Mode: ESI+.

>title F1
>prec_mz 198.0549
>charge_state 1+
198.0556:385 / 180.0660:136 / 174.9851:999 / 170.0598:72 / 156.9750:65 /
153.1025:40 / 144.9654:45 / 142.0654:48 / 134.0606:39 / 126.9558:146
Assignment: Not annotated. Elutes at 85 s.

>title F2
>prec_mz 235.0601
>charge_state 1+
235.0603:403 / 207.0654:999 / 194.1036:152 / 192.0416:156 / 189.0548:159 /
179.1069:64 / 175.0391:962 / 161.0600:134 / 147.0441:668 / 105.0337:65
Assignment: Likely formula C12H10O5 ([M+H]+, ion C12H11O5+). Confidence 0.92. Elutes at 108 s.
Fragment ions: 105.0337 C7H5O+; 147.0441 C9H7O2+; 161.0600 C10H9O2+; 175.0391 C10H7O3+; 189.0548 C11H9O3+; 192.0416 C10H8O4+•; 207.0654 C11H11O4+; 235.0603 C12H11O5+ (precursor)

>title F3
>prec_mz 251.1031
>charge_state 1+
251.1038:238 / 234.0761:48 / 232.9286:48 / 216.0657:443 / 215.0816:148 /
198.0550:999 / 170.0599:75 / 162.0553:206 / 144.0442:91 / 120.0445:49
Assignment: Composition C12H15N2O4+; not identified further. Confidence 0.99. Elutes at 81 s.
Fragment ions: 120.0445 C7H6NO+; 144.0442 C9H6NO+; 162.0553 C9H8NO2+; 170.0599 C11H8NO+; 198.0550 C12H8NO2+; 215.0816 C12H11N2O2+; 216.0657 C12H10NO3+; 234.0761 C12H12NO4+; 251.1038 C12H15N2O4+ (precursor)

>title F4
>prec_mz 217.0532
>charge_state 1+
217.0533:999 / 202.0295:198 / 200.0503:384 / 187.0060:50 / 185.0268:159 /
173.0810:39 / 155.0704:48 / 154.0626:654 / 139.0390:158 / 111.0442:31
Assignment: Likely formula C9H12O4S ([M+H]+, ion C9H13O4S+). Confidence 0.99. Elutes at 113 s.
Fragment ions: 111.0442 C6H7O2+; 139.0390 C7H7O3+; 154.0626 C8H10O3+•; 155.0704 C8H11O3+; 173.0810 C8H13O4+; 185.0268 C8H9O3S+; 187.0060 C7H7O4S+; 200.0503 C9H12O3S+•; 202.0295 C8H10O4S+•; 217.0533 C9H13O4S+ (precursor)

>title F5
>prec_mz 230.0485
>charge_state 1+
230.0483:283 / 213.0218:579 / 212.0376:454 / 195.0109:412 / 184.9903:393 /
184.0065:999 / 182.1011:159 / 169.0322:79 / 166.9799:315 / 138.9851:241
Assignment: Best ion formula, uncertain: C9H12NO4S+. Confidence 0.84. Elutes at 107 s.
Fragment ions: 169.0322 C8H9O2S+; 184.0065 C7H6NO3S+; 184.9903 C7H5O4S+; 195.0109 C9H7O3S+; 212.0376 C9H10NO3S+; 213.0218 C9H9O4S+; 230.0483 C9H12NO4S+ (precursor)

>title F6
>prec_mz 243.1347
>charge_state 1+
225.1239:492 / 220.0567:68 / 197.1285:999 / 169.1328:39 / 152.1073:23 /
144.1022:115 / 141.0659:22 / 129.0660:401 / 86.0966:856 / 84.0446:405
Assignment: Likely formula C11H18N2O4 ([M+H]+, ion C11H19N2O4+). Confidence 0.84. Elutes at 104 s.
Fragment ions: 84.0446 C4H6NO+; 86.0966 C5H12N+; 129.0660 C5H9N2O2+; 144.1022 C7H14NO2+; 197.1285 C10H17N2O2+; 225.1239 C11H17N2O3+
Possible structures for C11H18N2O4 [M+H]+ (probability): 3-(5-butan-2-yl-3,6-dioxopiperazin-2-yl)propanoic acid, CCC(C)C1NC(=O)C(CCC(=O)O)NC1=O 0.07; PyroglutamylIsoleucine, CCC(C)C(NC(=O)C1CCC(=O)N1)C(=O)O 0.06; Pyroglutamylleucine, CC(C)CC(NC(=O)C1CCC(=O)N1)C(=O)O 0.05; other 0.82

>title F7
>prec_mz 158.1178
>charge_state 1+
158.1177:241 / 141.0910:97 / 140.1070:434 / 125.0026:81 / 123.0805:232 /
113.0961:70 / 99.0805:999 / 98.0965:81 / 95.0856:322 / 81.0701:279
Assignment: Composition C8H16NO2+; not identified further. Confidence 0.98. Elutes at 104 s.
Fragment ions: 81.0701 C6H9+; 95.0856 C7H11+; 98.0965 C6H12N+; 99.0805 C6H11O+; 113.0961 C7H13O+; 123.0805 C8H11O+; 140.1070 C8H14NO+; 141.0910 C8H13O2+; 158.1177 C8H16NO2+ (precursor)

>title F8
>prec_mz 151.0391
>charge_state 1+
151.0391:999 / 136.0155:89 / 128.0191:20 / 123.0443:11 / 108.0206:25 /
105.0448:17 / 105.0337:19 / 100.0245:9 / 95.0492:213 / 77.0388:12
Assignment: Composition C8H7O3+; not identified further. Possibly formed in the source. Confidence 1.00. Elutes at 113 s.
Fragment ions: 77.0388 C6H5+; 95.0492 C6H7O+; 105.0337 C7H5O+; 108.0206 C6H4O2+•; 123.0443 C7H7O2+; 136.0155 C7H4O3+•; 151.0391 C8H7O3+ (precursor)

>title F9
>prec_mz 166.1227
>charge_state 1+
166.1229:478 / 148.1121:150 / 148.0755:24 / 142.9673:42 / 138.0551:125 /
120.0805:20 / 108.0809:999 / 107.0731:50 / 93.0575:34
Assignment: Composition C10H16NO+; not identified further. Confidence 1.00. Elutes at 89 s.
Fragment ions: 108.0809 C7H10N+; 148.1121 C10H14N+; 166.1229 C10H16NO+ (precursor)

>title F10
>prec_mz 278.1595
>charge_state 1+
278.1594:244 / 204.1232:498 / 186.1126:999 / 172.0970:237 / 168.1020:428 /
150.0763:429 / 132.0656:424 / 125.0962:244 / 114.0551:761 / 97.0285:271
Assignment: Best ion formula, uncertain: C12H24NO6+. Confidence 0.65. Elutes at 85 s.
Fragment ions: 97.0285 C5H5O2+; 114.0551 C5H8NO2+; 125.0962 C8H13O+; 132.0656 C5H10NO3+; 150.0763 C5H12NO4+; 168.1020 C9H14NO2+; 172.0970 C8H14NO3+; 186.1126 C9H16NO3+; 204.1232 C9H18NO4+; 278.1594 C12H24NO6+ (precursor)

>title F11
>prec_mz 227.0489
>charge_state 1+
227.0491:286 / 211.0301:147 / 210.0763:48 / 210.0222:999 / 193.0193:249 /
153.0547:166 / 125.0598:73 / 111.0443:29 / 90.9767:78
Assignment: Likely formula C9H10N2O3S ([M+H]+, ion C9H11N2O3S+). Confidence 0.73. Elutes at 99 s.
Fragment ions: 125.0598 C7H9O2+; 153.0547 C8H9O3+; 193.0193 C9H7NO2S+•; 210.0222 C9H8NO3S+; 211.0301 C9H9NO3S+•; 227.0491 C9H11N2O3S+ (precursor)

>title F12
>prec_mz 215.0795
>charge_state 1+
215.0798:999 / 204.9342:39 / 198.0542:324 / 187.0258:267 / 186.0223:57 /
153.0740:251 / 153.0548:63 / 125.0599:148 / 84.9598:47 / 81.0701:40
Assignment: No confident match or formula. Elutes at 102 s.

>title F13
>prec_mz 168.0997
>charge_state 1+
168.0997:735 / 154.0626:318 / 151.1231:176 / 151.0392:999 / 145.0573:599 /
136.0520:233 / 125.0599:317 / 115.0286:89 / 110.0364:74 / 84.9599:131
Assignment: No confident match or formula. Elutes at 94 s.

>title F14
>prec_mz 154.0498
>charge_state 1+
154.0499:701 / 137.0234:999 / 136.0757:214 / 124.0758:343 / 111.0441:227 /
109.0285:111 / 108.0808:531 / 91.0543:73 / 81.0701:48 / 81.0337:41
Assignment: Composition C7H8NO3+; not identified further. Confidence 1.00. Elutes at 80 s.
Fragment ions: 81.0337 C5H5O+; 109.0285 C6H5O2+; 111.0441 C6H7O2+; 137.0234 C7H5O3+; 154.0499 C7H8NO3+ (precursor)

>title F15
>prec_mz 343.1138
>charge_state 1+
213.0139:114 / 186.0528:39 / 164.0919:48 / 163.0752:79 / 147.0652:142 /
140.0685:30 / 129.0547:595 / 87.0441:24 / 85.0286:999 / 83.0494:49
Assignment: Likely formula C14H15NO8 ([M+NH4]+, ion C14H19N2O8+). Confidence 0.92. Elutes at 114 s.
Fragment ions: 83.0494 C5H7O+; 85.0286 C4H5O2+; 129.0547 C6H9O3+; 147.0652 C6H11O4+; 163.0752 C10H11O2+; 164.0919 C6H14NO4+; 213.0139 C7H5N2O6+
Possible structures for C14H15NO8 [M+NH4]+ (probability): CC1OC(Oc2cccc3c(=O)[nH]c(=O)oc23)C(O)C(O)C1O 0.27; other 0.73

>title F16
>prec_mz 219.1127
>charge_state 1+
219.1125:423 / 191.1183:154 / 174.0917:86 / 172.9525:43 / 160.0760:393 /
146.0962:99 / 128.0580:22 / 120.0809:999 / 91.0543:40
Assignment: Likely formula C12H14N2O2 ([M+H]+, ion C12H15N2O2+). Confidence 0.88. Elutes at 109 s.
Fragment ions: 91.0543 C7H7+; 120.0809 C8H10N+; 146.0962 C10H12N+; 160.0760 C10H10NO+; 174.0917 C11H12NO+; 191.1183 C11H15N2O+; 219.1125 C12H15N2O2+ (precursor)
Possible structures for C12H14N2O2 [M+H]+ (probability): Cyclo(L-Phe-Ala), CC1NC(=O)C(Cc2ccccc2)NC1=O 0.31; other 0.69

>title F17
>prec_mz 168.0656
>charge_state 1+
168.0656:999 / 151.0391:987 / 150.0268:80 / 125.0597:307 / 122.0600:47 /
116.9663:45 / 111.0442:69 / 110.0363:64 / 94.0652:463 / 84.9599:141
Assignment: Best ion formula, uncertain: C8H10NO3+. Another ion of the same compound would help confirm this. Confidence 0.82. Elutes at 101 s.
Fragment ions: 94.0652 C6H8N+; 111.0442 C6H7O2+; 122.0600 C7H8NO+; 125.0597 C7H9O2+; 151.0391 C8H7O3+; 168.0656 C8H10NO3+ (precursor)

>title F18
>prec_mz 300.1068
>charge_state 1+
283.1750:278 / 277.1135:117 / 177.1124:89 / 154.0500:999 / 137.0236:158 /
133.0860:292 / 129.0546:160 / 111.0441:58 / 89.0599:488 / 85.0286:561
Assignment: Likely formula C13H17NO7 ([M+H]+, ion C13H18NO7+). Confidence 0.96. Elutes at 94 s.
Fragment ions: 85.0286 C4H5O2+; 89.0599 C4H9O2+; 111.0441 C6H7O2+; 129.0546 C6H9O3+; 133.0860 C6H13O3+; 137.0236 C7H5O3+; 154.0500 C7H8NO3+

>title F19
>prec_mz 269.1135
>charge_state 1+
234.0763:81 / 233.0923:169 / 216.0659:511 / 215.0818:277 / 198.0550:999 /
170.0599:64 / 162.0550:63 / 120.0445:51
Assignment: Likely formula C12H16N2O5 ([M+H]+, ion C12H17N2O5+). Confidence 0.97. Elutes at 84 s.
Fragment ions: 120.0445 C7H6NO+; 162.0550 C9H8NO2+; 170.0599 C11H8NO+; 198.0550 C12H8NO2+; 215.0818 C12H11N2O2+; 216.0659 C12H10NO3+; 233.0923 C12H13N2O3+; 234.0763 C12H12NO4+
Possible structures for C12H16N2O5 [M+H]+ (probability): NC(=O)c1ccccc1NC1OCC(O)C(O)C1O (in silico) 0.10; other 0.90

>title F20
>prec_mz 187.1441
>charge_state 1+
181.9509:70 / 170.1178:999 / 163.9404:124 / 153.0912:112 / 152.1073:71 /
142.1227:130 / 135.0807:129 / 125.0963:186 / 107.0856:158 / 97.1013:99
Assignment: Composition C9H19N2O2+; not identified further. Confidence 1.00. Elutes at 89 s.
Fragment ions: 97.1013 C7H13+; 107.0856 C8H11+; 125.0963 C8H13O+; 142.1227 C8H16NO+; 152.1073 C9H14NO+; 170.1178 C9H16NO2+
Possible structures for C9H18N2O2 [M+H]+ (probability): nonanediamide, NC(=O)CCCCCCCC(N)=O 0.37; other 0.63

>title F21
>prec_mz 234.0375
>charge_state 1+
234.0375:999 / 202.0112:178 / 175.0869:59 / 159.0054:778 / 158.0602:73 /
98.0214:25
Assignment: Likely formula C9H9NO5 ([M+Na]+, ion C9H9NNaO5+). Class: Benzene and substituted derivatives. Confidence 0.97. Elutes at 116 s.
Fragment ions: 159.0054 C7H4NaO3+; 202.0112 C8H5NNaO4+; 234.0375 C9H9NNaO5+ (precursor)
Possible structures for C9H9NO5 [M+Na]+ (probability): COC(=O)NC(=O)c1cccc(O)c1O (in silico) 0.13; other 0.87

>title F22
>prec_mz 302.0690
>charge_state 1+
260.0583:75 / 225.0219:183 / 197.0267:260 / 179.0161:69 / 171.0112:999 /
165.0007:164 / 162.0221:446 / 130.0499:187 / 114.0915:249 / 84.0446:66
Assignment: Likely formula C12H15NO6S ([M+H]+, ion C12H16NO6S+). Class: Carboxylic acids and derivatives. Confidence 1.00. Elutes at 117 s.
Fragment ions: 84.0446 C4H6NO+; 114.0915 C6H12NO+; 130.0499 C5H8NO3+; 162.0221 C5H8NO3S+; 165.0007 C8H5O2S+; 171.0112 C7H7O3S+; 179.0161 C9H7O2S+; 197.0267 C9H9O3S+; 225.0219 C10H9O4S+; 260.0583 C10H14NO5S+

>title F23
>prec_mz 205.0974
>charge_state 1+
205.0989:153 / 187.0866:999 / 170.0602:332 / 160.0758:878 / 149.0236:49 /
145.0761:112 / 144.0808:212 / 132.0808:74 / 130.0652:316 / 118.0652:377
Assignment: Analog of Indolelactic acid (O=C(O)C(O)Cc1c[nH]c2ccccc12); mass difference -0.9840, +HN -O. 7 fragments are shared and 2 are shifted. Formula C11H12N2O2, [M+H]+. Suggests O replaced by NH (such as acid to amide). The formula is firmer than the structure. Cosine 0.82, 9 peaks. Elutes at 123 s.
Fragment ions: 118.0652 C8H8N+; 130.0652 C9H8N+; 132.0808 C9H10N+; 144.0808 C10H10N+; 145.0761 C9H9N2+; 160.0758 C10H10NO+; 170.0602 C11H8NO+; 187.0866 C11H11N2O+; 205.0989 C11H13N2O2+ (precursor)

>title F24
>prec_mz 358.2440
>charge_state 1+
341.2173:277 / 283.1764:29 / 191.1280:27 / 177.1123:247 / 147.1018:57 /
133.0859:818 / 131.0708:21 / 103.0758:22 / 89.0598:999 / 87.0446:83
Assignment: Likely formula C15H32O8 ([M+NH4]+, ion C15H36NO8+). Class: Organooxygen compounds. Confidence 1.00. Elutes at 125 s.
Fragment ions: 87.0446 C4H7O2+; 89.0598 C4H9O2+; 133.0859 C6H13O3+; 147.1018 C7H15O3+; 177.1123 C8H17O4+; 341.2173 C15H33O8+
Possible structures for C15H32O8 [M+NH4]+ (probability): COCCOCCOCCOCCOCCOCCOCCO 0.30; OCCCOCCOCCOCCOCCOCCOCCO 0.19; CC(O)COCCOCCOCCOCCOCCOCCO 0.17; CC(CO)OCCOCCOCCOCCOCCOCCO (in silico) 0.03; other 0.31

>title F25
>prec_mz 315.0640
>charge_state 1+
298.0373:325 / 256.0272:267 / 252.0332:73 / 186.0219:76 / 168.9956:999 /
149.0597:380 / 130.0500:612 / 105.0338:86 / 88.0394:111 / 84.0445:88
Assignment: Likely formula C12H14N2O6S ([M+H]+, ion C12H15N2O6S+). Confidence 0.99. Elutes at 110 s.
Fragment ions: 84.0445 C4H6NO+; 88.0394 C3H6NO2+; 105.0338 C7H5O+; 130.0500 C5H8NO3+; 149.0597 C9H9O2+; 168.9956 C7H5O3S+; 186.0219 C7H8NO3S+; 252.0332 C11H10NO4S+; 256.0272 C10H10NO5S+; 298.0373 C12H12NO6S+

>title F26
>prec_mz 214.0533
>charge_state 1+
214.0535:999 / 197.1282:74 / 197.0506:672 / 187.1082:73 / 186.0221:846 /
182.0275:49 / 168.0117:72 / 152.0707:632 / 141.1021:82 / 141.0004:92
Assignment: Likely formula C9H11NO3S ([M+H]+, ion C9H12NO3S+). Confidence 0.81. Elutes at 103 s.
Fragment ions: 141.0004 C6H5O2S+; 152.0707 C8H10NO2+; 168.0117 C7H6NO2S+; 182.0275 C8H8NO2S+; 186.0221 C7H8NO3S+; 197.0506 C9H11NO2S+•; 214.0535 C9H12NO3S+ (precursor)
Possible structures for C9H11NO3S [M+H]+ (probability): ethyl 5-acetyl-2-methyl-1,3-thiazole-4-carboxylate, CCOC(=O)c1nc(C)sc1C(C)=O 0.13; other 0.87

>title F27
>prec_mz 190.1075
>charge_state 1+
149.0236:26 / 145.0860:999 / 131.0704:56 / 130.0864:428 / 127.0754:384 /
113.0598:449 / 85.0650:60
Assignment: Composition C8H16NO4+; not identified further. Confidence 1.00. Elutes at 100 s.
Fragment ions: 85.0650 C5H9O+; 113.0598 C6H9O2+; 127.0754 C7H11O2+; 130.0864 C6H12NO2+; 131.0704 C6H11O3+; 145.0860 C7H13O3+

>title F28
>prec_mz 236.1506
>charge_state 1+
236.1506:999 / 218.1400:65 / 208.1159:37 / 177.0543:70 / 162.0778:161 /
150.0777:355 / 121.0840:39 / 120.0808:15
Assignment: Likely formula C11H17N5O ([M+H]+, ion C11H18N5O+). Confidence 0.97. Elutes at 89 s.
Fragment ions: 120.0808 C8H10N+; 150.0777 C6H8N5+; 162.0778 C7H8N5+; 218.1400 C11H16N5+; 236.1506 C11H18N5O+ (precursor)
Possible structures for C11H17N5O [M+H]+ (probability): 5-[(9-methylpurin-6-yl)amino]pentan-1-ol, Cn1cnc2c(NCCCCCO)ncnc21 0.08; CC(CO)CCN(C)c1nc[nH]c2ncnc1-2 (in silico) 0.03; other 0.89

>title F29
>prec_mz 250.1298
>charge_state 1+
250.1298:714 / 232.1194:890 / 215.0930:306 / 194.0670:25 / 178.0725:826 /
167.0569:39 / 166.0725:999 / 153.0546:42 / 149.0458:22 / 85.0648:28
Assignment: Likely formula C11H15N5O2 ([M+H]+, ion C11H16N5O2+). Class: Imidazopyrimidines. Confidence 0.96. Elutes at 118 s.
Fragment ions: 166.0725 C6H8N5O+; 178.0725 C7H8N5O+; 215.0930 C11H11N4O+; 232.1194 C11H14N5O+; 250.1298 C11H16N5O2+ (precursor)
Possible structures for C11H15N5O2 [M+H]+ (probability): 4-[(2-methoxy-7H-purin-6-yl)amino]-2-methylbut-2-en-1-ol, COc1nc(NCC=C(C)CO)c2ncnc-2[nH]1 (in silico) 0.19; other 0.81

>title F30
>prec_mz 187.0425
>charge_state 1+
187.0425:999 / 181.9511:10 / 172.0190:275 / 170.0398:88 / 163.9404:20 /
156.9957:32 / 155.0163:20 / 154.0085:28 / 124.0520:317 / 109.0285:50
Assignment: Likely formula C8H10O3S ([M+H]+, ion C8H11O3S+). Confidence 0.98. Elutes at 99 s.
Fragment ions: 109.0285 C6H5O2+; 124.0520 C7H8O2+•; 155.0163 C7H7O2S+; 156.9957 C6H5O3S+; 170.0398 C8H10O2S+•; 172.0190 C7H8O3S+•; 187.0425 C8H11O3S+ (precursor)

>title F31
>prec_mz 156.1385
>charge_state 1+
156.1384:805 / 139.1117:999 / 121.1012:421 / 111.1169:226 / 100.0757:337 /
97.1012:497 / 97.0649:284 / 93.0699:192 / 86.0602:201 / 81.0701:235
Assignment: Composition C9H18NO+; not identified further. Confidence 1.00. Elutes at 118 s.
Fragment ions: 81.0701 C6H9+; 86.0602 C4H8NO+; 93.0699 C7H9+; 97.0649 C6H9O+; 97.1012 C7H13+; 100.0757 C5H10NO+; 111.1169 C8H15+; 121.1012 C9H13+; 139.1117 C9H15O+; 156.1384 C9H18NO+ (precursor)

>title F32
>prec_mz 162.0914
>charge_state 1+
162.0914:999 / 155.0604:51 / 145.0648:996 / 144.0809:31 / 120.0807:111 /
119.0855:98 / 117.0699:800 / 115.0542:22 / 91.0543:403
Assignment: Likely formula C10H11NO ([M+H]+, ion C10H12NO+). Confidence 0.92. Elutes at 120 s.
Fragment ions: 91.0543 C7H7+; 117.0699 C9H9+; 119.0855 C9H11+; 120.0807 C8H10N+; 145.0648 C10H9O+; 162.0914 C10H12NO+ (precursor)
Possible structures for C10H11NO [M+H]+ (probability): 4-phenylpyrrolidin-2-one, O=C1CC(c2ccccc2)CN1 0.05; 4-phenylbut-3-enamide, NC(=O)CC=Cc1ccccc1 0.04; 5-phenylpyrrolidin-2-one, O=C1CCC(c2ccccc2)N1 0.03; 3-(2-methylphenyl)prop-2-enamide, Cc1ccccc1C=CC(N)=O 0.03; other 0.85

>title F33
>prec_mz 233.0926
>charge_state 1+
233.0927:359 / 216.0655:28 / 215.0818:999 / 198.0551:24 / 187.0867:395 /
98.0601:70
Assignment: Likely formula C12H12N2O3 ([M+H]+, ion C12H13N2O3+). Confidence 0.95. Elutes at 124 s.
Fragment ions: 98.0601 C5H8NO+; 187.0867 C11H11N2O+; 215.0818 C12H11N2O2+; 233.0927 C12H13N2O3+ (precursor)
Possible structures for C12H12N2O3 [M+H]+ (probability): 4-(4-oxo-3,4-dihydroquinazolin-2-yl)butanoic acid, O=C(O)CCCc1nc2ccccc2c(=O)[nH]1 0.44; Cn1c(=O)c(CCC(=O)O)nc2ccccc21 0.10; Cc1ccc2c(=O)cc(CCC(=O)O)[nH]c2n1 (in silico) 0.03; other 0.43

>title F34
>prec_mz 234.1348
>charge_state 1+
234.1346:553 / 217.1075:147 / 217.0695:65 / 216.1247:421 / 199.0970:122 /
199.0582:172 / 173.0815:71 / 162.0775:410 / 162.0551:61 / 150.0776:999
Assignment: Likely formula C11H15N5O ([M+H]+, ion C11H16N5O+). Confidence 0.93. Elutes at 83 s.
Fragment ions: 150.0776 C6H8N5+; 162.0775 C7H8N5+; 173.0815 C9H9N4+; 199.0970 C11H11N4+; 216.1247 C11H14N5+; 217.1075 C11H13N4O+; 234.1346 C11H16N5O+ (precursor)
Possible structures for C11H15N5O [M+H]+ (probability): 2-methyl-4-[(9-methylpurin-6-yl)amino]but-2-en-1-ol, CC(=CCNc1ncnc2c1ncn2C)CO 0.30; 2-methyl-4-[(7-methylpurin-6-yl)amino]but-2-en-1-ol, CC(=CCNc1ncnc2ncn(C)c12)CO 0.04; CC(=CCNc1ncn(C)c2ncnc1-2)CO (in silico) 0.04; CC(=CCN(C)c1ncnc2nc[nH]c12)CO (in silico) 0.03; other 0.59

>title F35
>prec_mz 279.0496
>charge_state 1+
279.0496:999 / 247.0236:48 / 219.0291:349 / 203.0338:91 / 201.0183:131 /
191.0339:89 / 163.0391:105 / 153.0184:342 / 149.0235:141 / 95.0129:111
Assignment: Likely formula C13H10O7 ([M+H]+, ion C13H11O7+). Confidence 0.91. Elutes at 118 s.
Fragment ions: 95.0129 C5H3O2+; 149.0235 C8H5O3+; 153.0184 C7H5O4+; 163.0391 C9H7O3+; 191.0339 C10H7O4+; 203.0338 C11H7O4+; 219.0291 C11H7O5+; 247.0236 C12H7O6+; 279.0496 C13H11O7+ (precursor)
Possible structures for C13H10O7 [M+H]+ (probability): COC(=O)C=CC(O)=C1C(=O)Oc2cc(O)c(O)cc21 0.14; COC(=O)c1cc(O)c(=O)c2c(O)c(O)c(O)cc2c1 (in silico) 0.07; methyl 8-acetyl-5,7-dihydroxy-2-oxochromene-4-carboxylate, COC(=O)c1cc(=O)oc2c(C(C)=O)c(O)cc(O)c12 0.06; other 0.73

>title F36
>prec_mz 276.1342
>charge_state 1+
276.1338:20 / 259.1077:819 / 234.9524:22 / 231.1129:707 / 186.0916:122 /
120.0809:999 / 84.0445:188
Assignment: Composition C14H18N3O3+; not identified further. Class: Carboxylic acids and derivatives. Confidence 1.00. Elutes at 80 s.
Fragment ions: 84.0445 C4H6NO+; 120.0809 C8H10N+; 186.0916 C12H12NO+; 231.1129 C13H15N2O2+; 259.1077 C14H15N2O3+; 276.1338 C14H18N3O3+ (precursor)
Possible structures for C14H17N3O3 [M+H]+ (probability): Cyclo(S-Phe-S-Gln), NC(=O)CCC1NC(=O)C(Cc2ccccc2)NC1=O 0.30; other 0.70

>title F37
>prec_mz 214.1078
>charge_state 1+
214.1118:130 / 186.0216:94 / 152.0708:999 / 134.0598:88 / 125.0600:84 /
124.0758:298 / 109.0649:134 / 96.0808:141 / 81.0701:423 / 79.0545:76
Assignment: Likely formula C10H15NO4 ([M+H]+, ion C10H16NO4+). Confidence 0.84. Elutes at 97 s.
Fragment ions: 79.0545 C6H7+; 81.0701 C6H9+; 96.0808 C6H10N+; 109.0649 C7H9O+; 124.0758 C7H10NO+; 125.0600 C7H9O2+; 134.0598 C8H8NO+; 152.0708 C8H10NO2+

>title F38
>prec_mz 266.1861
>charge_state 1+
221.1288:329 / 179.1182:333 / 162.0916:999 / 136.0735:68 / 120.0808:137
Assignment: Composition C14H24N3O2+; not identified further. Another ion of the same compound would help confirm this. Confidence 0.93. Elutes at 98 s.
Fragment ions: 120.0808 C8H10N+; 162.0916 C10H12NO+; 179.1182 C10H15N2O+; 221.1288 C12H17N2O2+

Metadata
Source: Amycolatopsis
Instrument: Q-Exactive
Study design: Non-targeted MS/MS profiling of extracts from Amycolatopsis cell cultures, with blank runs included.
Preparation in this study: Cell culture extracts analysed by LC-MS/MS on a Q-Exactive instrument.
Method: Q-Exactive LC-MS/MS
Material: cell culture extract
Dataset: Amycolatopsis Extracts
Keywords: Amycolatopsis, LC-MS/MS, extracts
Accession: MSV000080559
